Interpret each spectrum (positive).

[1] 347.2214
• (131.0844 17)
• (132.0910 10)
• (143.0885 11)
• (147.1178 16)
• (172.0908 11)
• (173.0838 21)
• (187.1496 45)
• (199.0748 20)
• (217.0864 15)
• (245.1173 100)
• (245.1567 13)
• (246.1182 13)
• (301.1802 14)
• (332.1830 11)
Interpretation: Composition C21H31O4+; not identified further. It comes off at 7.3 min.
Peak assignments: 131.0844 C10H11+; 147.1178 C11H15+; 187.1496 C14H19+; 217.0864 C13H13O3+; 245.1173 C15H17O3+; 301.1802 C19H25O3+ (C2H6O lost)

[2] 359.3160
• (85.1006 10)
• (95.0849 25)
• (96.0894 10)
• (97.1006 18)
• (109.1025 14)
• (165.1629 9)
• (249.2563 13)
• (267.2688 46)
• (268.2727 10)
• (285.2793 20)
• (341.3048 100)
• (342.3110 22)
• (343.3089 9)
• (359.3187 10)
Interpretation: Composition C21H43O4+; not identified further. It comes off at 8.1 min.
Peak assignments: 85.1006 C6H13+; 95.0849 C7H11+; 97.1006 C7H13+; 109.1025 C8H13+; 165.1629 C12H21+; 249.2563 C18H33+; 267.2688 C18H35O+ (C3H8O3 lost); 285.2793 C18H37O2+ (C3H6O2 lost); 341.3048 C21H41O3+ (H2O lost); 359.3187 precursor

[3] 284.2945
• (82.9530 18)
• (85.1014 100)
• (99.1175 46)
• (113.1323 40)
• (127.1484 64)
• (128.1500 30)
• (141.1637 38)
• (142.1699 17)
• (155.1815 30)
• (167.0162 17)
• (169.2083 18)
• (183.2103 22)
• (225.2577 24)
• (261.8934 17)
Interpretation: Composition C18H38NO+; not identified further. It comes off at 8.3 min.
Peak assignments: 85.1014 C6H13+; 99.1175 C7H15+; 113.1323 C8H17+; 127.1484 C9H19+; 141.1637 C10H21+; 183.2103 C13H27+; 225.2577 C16H33+ (C2H5NO lost)

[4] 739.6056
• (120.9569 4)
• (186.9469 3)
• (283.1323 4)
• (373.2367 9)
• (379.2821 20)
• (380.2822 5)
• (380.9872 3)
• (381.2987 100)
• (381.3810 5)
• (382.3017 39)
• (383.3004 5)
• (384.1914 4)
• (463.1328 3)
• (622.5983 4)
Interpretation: Composition C42H84NaO8+; not identified further. It comes off at 8.0 min.

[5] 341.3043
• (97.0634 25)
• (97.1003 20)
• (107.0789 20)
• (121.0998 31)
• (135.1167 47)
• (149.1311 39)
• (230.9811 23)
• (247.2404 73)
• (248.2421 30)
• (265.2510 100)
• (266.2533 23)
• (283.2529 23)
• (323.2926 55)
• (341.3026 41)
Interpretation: Composition C21H41O3+; not identified further. It comes off at 8.3 min.
Peak assignments: 97.0634 C6H9O+; 97.1003 C7H13+; 121.0998 C9H13+; 135.1167 C10H15+; 149.1311 C11H17+; 247.2404 C18H31+ (C3H10O3 lost); 265.2510 C18H33O+ (C3H8O2 lost); 323.2926 C21H39O2+ (H2O lost); 341.3026 precursor

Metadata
Organism listed for the study: Homo sapiens
MS platform: maXis
Sample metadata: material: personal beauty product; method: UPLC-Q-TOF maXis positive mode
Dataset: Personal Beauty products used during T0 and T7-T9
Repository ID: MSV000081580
